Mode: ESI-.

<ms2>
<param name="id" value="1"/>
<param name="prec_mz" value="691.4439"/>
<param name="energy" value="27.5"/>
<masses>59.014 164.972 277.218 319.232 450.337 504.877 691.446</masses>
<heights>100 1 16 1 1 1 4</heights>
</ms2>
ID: Not annotated.

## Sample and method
Organism listed for the study: Coptis chinensis
Mass spectrometer: Q Exactive
Title: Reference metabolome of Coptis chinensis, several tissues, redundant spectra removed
